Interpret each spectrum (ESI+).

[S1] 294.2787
Dominant [50-100%]: m/z 294.2791 [precursor]
Intermediate [10-50%]: m/z 69.0703 [C5H9+], 97.1014 [C7H13+], 95.0857 [C7H11+], 81.0701 [C6H9+], 58.0294 [C2H4NO+], 128.1072 [C7H14NO+], 114.0915 [C6H12NO+], 83.0857 [C6H11+], 55.0548 [C4H7+]
Result: The ion is C19H36NO+. Estimated probability 0.99. tR 451 s.

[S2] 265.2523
Dominant [50-100%]: m/z 265.2523 [precursor], 83.0858 [C6H11+], 95.0852 [C7H11+]
Intermediate [10-50%]: m/z 81.0702 [C6H9+], 69.0703 [C5H9+], 97.1012 [C7H13+], 135.1168 [C10H15+], 247.2417 [C18H31+ loss of H2O], 109.1009 [C8H13+], 57.0704 [C4H9+]
Result: The ion is C18H33O+. Likely class: Fatty Acyls. Estimated probability 1.00. tR 466 s.

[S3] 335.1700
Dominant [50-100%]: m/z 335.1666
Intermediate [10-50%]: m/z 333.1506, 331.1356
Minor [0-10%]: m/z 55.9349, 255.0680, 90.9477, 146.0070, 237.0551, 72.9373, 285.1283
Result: Unknown. tR 475 s.

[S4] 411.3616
Dominant [50-100%]: m/z 411.3626 [precursor], 109.1012 [C8H13+], 95.0856 [C7H11+], 203.1794 [C15H23+], 121.1013 [C9H13+]
Intermediate [10-50%]: m/z 149.1321 [C11H17+], 81.0701 [C6H9+], 163.1485 [C12H19+], 177.1635 [C13H21+], 135.1169 [C10H15+]
Result: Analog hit: 24(S)-hydroxycholesterol | CC(C)C(O)CCC(C)C1CCC2C3CC=C4CC(O)CCC4(C)C3CCC12C | [M+H-H2O]+ | delta +26.0157 | +C2H2. Ion formula C29H47O+. Reads as C2H2 more (two carbons and a double bond). Treat the relationship as a lead only. tR 475 s.

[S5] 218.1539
Dominant [50-100%]: m/z 218.1545 [precursor]
Intermediate [10-50%]: m/z 107.0856 [C8H11+], 153.9370, 161.1322 [C12H17+ loss of C2H3NO], 109.1012 [C8H13+], 147.1165 [C11H15+ loss of C3H5NO], 82.9451, 121.1009 [C9H13+ loss of C5H7NO]
Minor [0-10%]: m/z 110.1041, 105.8514
Result: The ion is C14H20NO+. Estimated probability 0.93. tR 476 s.

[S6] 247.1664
Dominant [50-100%]: m/z 124.0869 [C6H10N3+]
Intermediate [10-50%]: m/z 121.1012, 135.1169, 107.0854 [C8H11+], 149.1327
Minor [0-10%]: m/z 95.0856 [C7H11+], 93.0701 [C7H9+], 109.1013 [C8H13+], 81.0700 [C6H9+], 229.1943
Result: The ion is C12H19N6+. Estimated probability 0.98. tR 477 s.

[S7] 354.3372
Dominant [50-100%]: m/z 62.0605 [C2H8NO+]
Intermediate [10-50%]: m/z 354.3354 [precursor], 95.0159
Minor [0-10%]: m/z 93.0368, 331.3021, 135.0834, 133.1652, 72.0374, 51.9119, 79.0214
Result: N-acylethanolamine; NAE 20:1; C22H43NO2; [M+H]+. The chain is known only by its carbons and double bonds. tR 487 s.

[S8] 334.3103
Dominant [50-100%]: m/z 334.3111 [precursor], 72.0811 [C4H10N+]
Intermediate [10-50%]: m/z 98.0603 [C5H8NO+]
Minor [0-10%]: m/z 265.3270, 55.0548 [C4H7+]
Result: The ion is C22H40NO+. Likely class: Pyrrolidines. Estimated probability 1.00. tR 502 s.

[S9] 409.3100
Dominant [50-100%]: m/z 151.0755 [C9H11O2+]
Intermediate [10-50%]: m/z 409.3102 [precursor], 191.1065 [C12H15O2+], 81.0701 [C6H9+], 95.0855 [C7H11+], 121.1011 [C9H13+], 203.1799 [C15H23+], 203.1056
Minor [0-10%]: m/z 217.1226 [C14H17O2+], 107.0856 [C8H11+]
Result: The ion is C28H41O2+. Likely class: Prenol lipids. Estimated probability 0.99. tR 548 s.
Ranked candidates for C28H42O3 [M+H-H2O]+: 13'-Hydroxy-gamma-tocotrienol, CC(=CCCC(C)=CCCC(C)=CCCC1(C)CCc2cc(O)c(C)c(C)c2O1)CO, p=0.13; not listed, p=0.87

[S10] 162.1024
Dominant [50-100%]: m/z 162.1027 [precursor]
Intermediate [10-50%]: m/z 122.0839 [C7H10N2+•]
Minor [0-10%]: m/z 121.0760 [C7H9N2+ loss of C2H3N], 111.9683, 135.0914 [C8H11N2+ loss of HCN], 134.0715 [C7H8N3+ loss of C2H4], 62.0891
Result: The ion is C9H12N3+. Estimated probability 1.00. tR 704 s.

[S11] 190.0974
Dominant [50-100%]: m/z 190.0962 [precursor]
Intermediate [10-50%]: m/z 107.0602 [C6H7N2+ loss of C4H5NO], 148.0870 [C8H10N3+ loss of C2H2O], 125.0711 [C6H9N2O+ loss of C4H3N], 149.0823, 173.0813
Minor [0-10%]: m/z 149.0714 [C8H9N2O+ loss of C2H3N], 84.0446 [C4H6NO+], 108.0564 [C5H6N3+ loss of C5H6O], 51.9236
Result: The ion is C10H12N3O+. Estimated probability 0.99. tR 705 s.

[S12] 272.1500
Dominant [50-100%]: m/z 272.1503 [precursor], 230.1407 [C12H16N5+ loss of C2H2O]
Intermediate [10-50%]: m/z 231.1230, 148.0868 [C8H10N3+]
Minor [0-10%]: m/z 190.0972 [C10H12N3O+ loss of C4H6N2], 189.1142 [C10H13N4+ loss of C4H5NO], 58.0655 [C3H8N+], 226.7394, 124.0866 [C6H10N3+], 232.1294
Result: The ion is C14H18N5O+. This ion alone may not settle the call. Estimated probability 0.94. tR 707 s.

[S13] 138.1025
Dominant [50-100%]: m/z 138.1024 [precursor]
Minor [0-10%]: m/z 97.0761 [C5H9N2+ loss of C2H3N], 121.0760 [C7H9N2+ loss of NH3], 72.9376, 56.0500 [C3H6N+ loss of C4H6N2], 132.9586, 80.0496 [C5H6N+ loss of C2H6N2], 96.0807 [C6H10N+ loss of CH2N2], 114.9482, 90.9477
Result: The ion is C7H12N3+. Estimated probability 1.00. tR 708 s.

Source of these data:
Sample origin: Mus musculus
Instrument: Q Exactive
Method: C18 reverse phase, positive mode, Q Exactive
Social defeat: SD
Treatment: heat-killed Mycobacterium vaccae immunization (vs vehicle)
Time: day -1
Strain: C57BL/6N
Latitude and longitude as deposited: 40.10 N, 107.25 W
Material: feces
Setting: normal light:dark cycle
Title: ONR Primary - Stool
Tags: GNPS, stool, sleep, metabolomics
